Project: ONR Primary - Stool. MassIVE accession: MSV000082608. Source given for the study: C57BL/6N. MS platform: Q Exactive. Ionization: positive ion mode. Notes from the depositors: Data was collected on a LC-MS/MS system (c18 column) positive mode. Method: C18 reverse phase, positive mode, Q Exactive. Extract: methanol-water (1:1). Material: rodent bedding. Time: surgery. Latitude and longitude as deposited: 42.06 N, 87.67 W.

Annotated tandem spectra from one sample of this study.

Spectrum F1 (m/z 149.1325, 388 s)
55.055:27[C4H7+] 67.055:146[C5H7+] 69.070:89[C5H9+] 79.054:217[C6H7+] 81.070:405[C6H9+] 91.054:95[C7H7+] 93.070:662[C7H9+] 95.085:61[C7H11+] 105.034:27 105.070:77[C8H9+] 107.049:69 107.086:477[C8H11+] 109.076:63 110.084:58 121.028:59 121.065:84 121.101:300[C9H13+] 131.085:31 149.133:999[precursor]
Annotation: The ion is C11H17+.

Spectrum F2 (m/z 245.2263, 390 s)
57.070:56[C4H9+] 67.055:110[C5H7+] 69.070:82[C5H9+] 79.054:95[C6H7+] 81.070:208[C6H9+] 83.086:68[C6H11+] 91.054:129[C7H7+] 93.070:173[C7H9+] 95.086:225[C7H11+] 105.070:154[C8H9+] 107.085:187[C8H11+] 109.101:142[C8H13+] 119.085:219[C9H11+] 121.101:164[C9H13+] 123.117:79[C9H15+] 133.101:301[C10H13+] 135.117:177[C10H15+] 137.133:38[C10H17+] 143.086:174 147.117:275[C11H15+] 149.133:95[C11H17+] 159.117:70[C12H15+] 161.133:238[C12H17+] 163.148:156[C12H19+] 175.148:192[C13H19+] 189.164:90[C14H21+] 199.148:102 245.226:999[precursor]
Annotation: The ion is C18H29+.

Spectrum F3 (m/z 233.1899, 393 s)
57.070:28[C4H9+] 59.996:19 67.055:34[C5H7+] 79.054:28[C6H7+] 81.070:35[C6H9+] 93.070:31[C7H9+] 95.086:84[C7H11+] 105.070:35[C8H9+] 107.085:42[C8H11+] 109.101:28[C8H13+] 119.085:35[C9H11+] 121.101:106[C9H13+] 123.116:28[C9H15+] 135.117:108[C10H15+] 136.959:20 149.133:27[C11H17+] 187.024:21 215.179:30[C16H23+] 217.159:125[C15H21O+] 233.190:999[precursor]
Annotation: The ion is C16H25O+.

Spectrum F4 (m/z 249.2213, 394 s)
55.055:217[C4H7+] 67.054:370[C5H7+] 69.070:308[C5H9+] 79.054:63[C6H7+] 81.034:203[C5H5O+] 81.070:419[C6H9+] 83.049:190[C5H7O+] 83.086:74[C6H11+] 93.070:312[C7H9+] 95.049:90[C6H7O+] 95.086:342[C7H11+] 97.102:107[C7H13+] 105.071:83[C8H9+] 107.086:211[C8H11+] 109.102:292[C8H13+] 119.086:215[C9H11+] 121.101:113[C9H13+] 123.117:125[C9H15+] 133.101:75[C10H13+] 135.117:81[C10H15+] 149.133:77[C11H17+] 151.112:122[C10H15O+] 153.127:72[C10H17O+] 165.128:67 179.143:102[C12H19O+] 194.107:78 231.212:98 249.221:999[precursor]
Annotation: The ion is C17H29O+.

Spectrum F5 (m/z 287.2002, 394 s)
81.070:59[C6H9+] 93.070:37[C7H9+] 95.085:157[C7H11+] 105.070:58[C8H9+] 107.085:67[C8H11+] 109.101:57[C8H13+] 119.086:57[C9H11+] 121.102:51[C9H13+] 125.096:58[C8H13O+] 130.928:41 133.101:59[C10H13+] 139.820:40 143.085:53[C11H11+] 145.101:63[C11H13+] 147.117:53[C11H15+] 159.081:37[C11H11O+] 159.116:74[C12H15+] 171.117:73[C13H15+] 185.133:153[C14H17+] 199.147:140[C15H19+] 213.164:42[C16H21+] 222.899:73 226.958:37 241.195:241[C18H25+] 259.206:186[C18H27O+] 269.189:168[C19H25O+] 272.922:43 287.200:999[precursor]
Annotation: The ion is C19H27O2+.

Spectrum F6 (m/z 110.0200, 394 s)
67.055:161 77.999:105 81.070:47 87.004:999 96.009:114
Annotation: Not annotated.

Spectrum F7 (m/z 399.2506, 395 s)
55.055:362[C4H7+] 57.070:926[C4H9+] 59.050:90[C3H7O+] 83.086:427[C6H11+] 98.984:238[H4O4P+] 101.096:558[C6H13O+] 124.999:74[C2H6O4P+] 143.011:177[C2H8O5P+] 199.073:999[C6H16O5P+] 243.100:49[C8H20O6P+] 299.161:318[C12H28O6P+] 399.250:56[precursor]
Annotation: Tri(butoxyethyl)phosphate, CCCCOCCOP(=O)(OCCOCCCC)OCCOCCCC; C18H39O7P, [M+H]+. No standard was run. Class: Organic phosphoric acids and derivatives.
Structure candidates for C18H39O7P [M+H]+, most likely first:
- Tri(butoxyethyl)phosphate, CCCCOCCOP(=O)(OCCOCCCC)OCCOCCCC: 97%
- something else: 3%

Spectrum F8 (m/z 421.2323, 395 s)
81.070:26[C6H9+] 146.982:488[C2H5NaO4P+] 165.182:26 176.819:26 185.133:30[C14H17+] 203.043:49 220.230:25 221.055:139[C6H15NaO5P+] 321.144:302[C12H27NaO6P+] 352.372:26 358.779:27 421.232:999[precursor]
Annotation: Likely formula C18H39O7P ([M+Na]+, ion C18H39NaO7P+). Class: Organic phosphoric acids and derivatives.
Structure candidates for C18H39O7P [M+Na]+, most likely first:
- Tri(butoxyethyl)phosphate, CCCCOCCOP(=O)(OCCOCCCC)OCCOCCCC: 17%
- something else: 83%

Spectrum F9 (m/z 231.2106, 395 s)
55.055:51[C4H7+] 57.070:36[C4H9+] 67.055:135[C5H7+] 69.070:61[C5H9+] 79.054:129[C6H7+] 81.070:215[C6H9+] 83.086:63[C6H11+] 91.054:166[C7H7+] 93.070:252[C7H9+] 95.085:232[C7H11+] 97.101:20[C7H13+] 105.070:182[C8H9+] 107.085:121[C8H11+] 109.101:75[C8H13+] 119.085:180[C9H11+] 121.101:141[C9H13+] 123.116:18[C9H15+] 133.101:262[C10H13+] 135.117:159[C10H15+] 137.133:19[C10H17+] 147.117:296[C11H15+] 149.132:190[C11H17+] 161.132:303[C12H17+] 163.148:52[C12H19+] 175.148:160[C13H19+] 189.164:61[C14H21+] 203.179:34[C15H23+] 231.211:999[precursor]
Annotation: The ion is C17H27+.

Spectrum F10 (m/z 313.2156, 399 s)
155.085:100[C12H11+] 159.117:110[C12H15+] 173.132:64[C13H17+] 197.132:69[C15H17+] 211.148:194[C16H19+] 253.195:999[C19H25+] 254.198:97 281.190:44[C20H25O+] 313.215:127[precursor]
Annotation: The ion is C21H29O2+. Class: Prenol lipids.

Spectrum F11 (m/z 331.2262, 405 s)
81.070:93[C6H9+] 93.070:148[C7H9+] 95.085:141[C7H11+] 105.070:192[C8H9+] 107.086:111[C8H11+] 109.102:40[C8H13+] 119.085:230[C9H11+] 121.102:39[C9H13+] 133.101:113[C10H13+] 145.101:79[C11H13+] 147.081:104[C10H11O+] 147.117:119[C11H15+] 159.117:81[C12H15+] 161.096:124[C11H13O+] 161.132:556[C12H17+] 163.112:86[C11H15O+] 171.117:147[C13H15+] 173.133:46[C13H17+] 189.127:431[C13H17O+] 203.107:114[C13H15O2+] 243.212:95[C18H27+] 253.195:43[C19H25+] 267.174:85[C19H23O+] 271.205:75[C19H27O+] 285.185:169[C19H25O2+] 285.221:79[C20H29O+] 313.179:82 331.227:999[precursor]
Annotation: The ion is C21H31O3+. Class: Prenol lipids.

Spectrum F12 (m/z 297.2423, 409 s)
55.055:243[C4H7+] 57.070:330[C4H9+] 67.055:591[C5H7+] 69.070:353[C5H9+] 71.086:930[C5H11+] 79.054:217[C6H7+] 81.070:993[C6H9+] 83.086:390[C6H11+] 91.054:207[C7H7+] 93.070:448[C7H9+] 95.086:999[C7H11+] 97.101:236[C7H13+] 99.080:618[C6H11O+] 107.086:384[C8H11+] 109.101:450[C8H13+] 121.101:664[C9H13+] 123.117:236[C9H15+] 131.085:312[C10H11+] 135.117:349[C10H15+] 145.101:880[C11H13+] 147.117:505[C11H15+] 169.123:638[C10H17O2+] 195.116:399 232.928:373 236.156:303 251.179:807 261.221:258[C18H29O+] 279.232:497[C18H31O2+]
Annotation: The ion is C18H33O3+.

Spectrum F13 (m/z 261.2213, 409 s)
57.070:89[C4H9+] 67.055:181[C5H7+] 69.070:92[C5H9+] 71.086:85[C5H11+] 79.054:178[C6H7+] 81.070:235[C6H9+] 91.054:115[C7H7+] 93.070:269[C7H9+] 95.086:276[C7H11+] 105.070:49[C8H9+] 107.086:228[C8H11+] 109.101:144[C8H13+] 119.086:112[C9H11+] 121.101:315[C9H13+] 131.086:155[C10H11+] 133.101:142[C10H13+] 135.117:324[C10H15+] 145.101:127[C11H13+] 147.117:231[C11H15+] 149.132:153[C11H17+] 159.117:144[C12H15+] 161.132:102[C12H17+] 163.112:82[C11H15O+] 163.148:43[C12H19+] 173.132:164[C13H17+] 187.149:50[C14H19+] 243.211:344[C18H27+] 261.221:999[precursor]
Annotation: The ion is C18H29O+. Class: Fatty Acyls.

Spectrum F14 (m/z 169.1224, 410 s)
55.055:116[C4H7+] 57.034:31[C3H5O+] 57.070:130[C4H9+] 67.055:135[C5H7+] 68.997:152[C3HO2+] 69.070:57[C5H9+] 71.013:709[C3H3O2+] 71.049:60[C4H7O+] 79.054:45[C6H7+] 81.034:58[C5H5O+] 81.070:215[C6H9+] 83.049:33[C5H7O+] 83.086:58[C6H11+] 99.044:188[C5H7O2+] 105.070:35[C8H9+] 109.101:31[C8H13+] 113.060:361[C6H9O2+] 127.075:101[C7H11O2+] 128.951:97 146.961:81 169.122:999[precursor]
Annotation: The ion is C10H17O2+.

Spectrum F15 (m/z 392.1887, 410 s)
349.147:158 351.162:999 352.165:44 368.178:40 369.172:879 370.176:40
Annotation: Unassigned.

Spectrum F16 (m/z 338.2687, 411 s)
55.055:63[C4H7+] 60.045:238[C2H6NO+] 67.055:249[C5H7+] 69.070:95[C5H9+] 71.086:91[C5H11+] 79.055:49[C6H7+] 81.070:383[C6H9+] 83.086:176[C6H11+] 93.070:92[C7H9+] 95.086:414[C7H11+] 97.101:65[C7H13+] 100.112:57[C6H14N+] 100.948:42 107.085:38[C8H11+] 109.101:181[C8H13+] 111.116:46[C8H15+] 121.101:155[C9H13+] 133.101:46[C10H13+] 135.117:69[C10H15+] 140.107:51[C8H14NO+] 159.116:73[C12H15+] 207.099:65 261.221:257[C18H29O+] 278.247:197[C18H32NO+] 279.230:70 296.258:673[C18H34NO2+] 297.260:64 338.270:999[precursor]
Annotation: The ion is C20H36NO3+.

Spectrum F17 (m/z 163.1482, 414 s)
55.055:37[C4H7+] 67.055:193[C5H7+] 69.070:109[C5H9+] 72.938:159 79.054:332[C6H7+] 81.070:725[C6H9+] 83.086:127[C6H11+] 90.948:99 91.054:86[C7H7+] 93.070:471[C7H9+] 95.086:403[C7H11+] 100.024:283 105.034:93 105.070:36[C8H9+] 107.049:86 107.086:692[C8H11+] 113.964:478 117.070:39 118.035:111 119.085:36[C9H11+] 121.065:78 121.101:503[C9H13+] 122.071:43 123.080:40 131.974:244 135.117:214[C10H15+] 145.101:142 163.148:999[precursor]
Annotation: The ion is C12H19+.

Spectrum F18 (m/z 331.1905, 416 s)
69.070:67[C5H9+] 81.070:56[C6H9+] 95.086:54[C7H11+] 105.070:90[C8H9+] 107.085:100[C8H11+] 133.101:59[C10H13+] 149.097:61 165.092:59 169.099:57 173.068:65 187.112:88[C13H15O+] 203.107:429[C13H15O2+] 204.109:63 215.144:65 226.789:60 227.143:74[C16H19O+] 257.192:63 267.174:226[C19H23O+] 285.183:411 313.180:93[C20H25O3+] 313.213:76 331.190:999[precursor]
Annotation: The ion is C20H27O4+.

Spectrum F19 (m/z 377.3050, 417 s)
71.086:717[C5H11+] 79.055:61[C6H7+] 81.070:147[C6H9+] 95.086:113[C7H11+] 99.081:419[C6H11O+] 105.033:89[C7H5O+] 109.102:95[C8H13+] 135.116:72[C10H15+] 154.033:67 165.127:378[C11H17O+] 206.187:66 221.191:90 261.221:328[C18H29O+] 297.940:68 335.190:99 336.193:232 353.199:265 354.204:126 359.295:279[C24H39O2+] 377.306:999[precursor]
Annotation: The ion is C24H41O3+.

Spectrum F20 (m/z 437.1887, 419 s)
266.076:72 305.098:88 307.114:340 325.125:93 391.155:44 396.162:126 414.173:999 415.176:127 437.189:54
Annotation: Not annotated.

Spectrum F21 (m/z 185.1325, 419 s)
128.062:100 129.070:136[C10H9+] 143.086:999[C11H11+] 157.102:50[C12H13+] 185.132:856[precursor]
Annotation: The ion is C14H17+.

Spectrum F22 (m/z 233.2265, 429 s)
67.055:351[C5H7+] 69.070:47[C5H9+] 79.055:250[C6H7+] 81.070:557[C6H9+] 93.070:400[C7H9+] 95.086:527[C7H11+] 107.085:287[C8H11+] 109.101:215[C8H13+] 121.101:993[C9H13+] 135.117:859[C10H15+] 137.132:67[C10H17+] 149.132:298[C11H17+] 151.148:73[C11H19+] 163.148:65[C12H19+] 233.226:999[precursor]
Annotation: The ion is C17H29+.
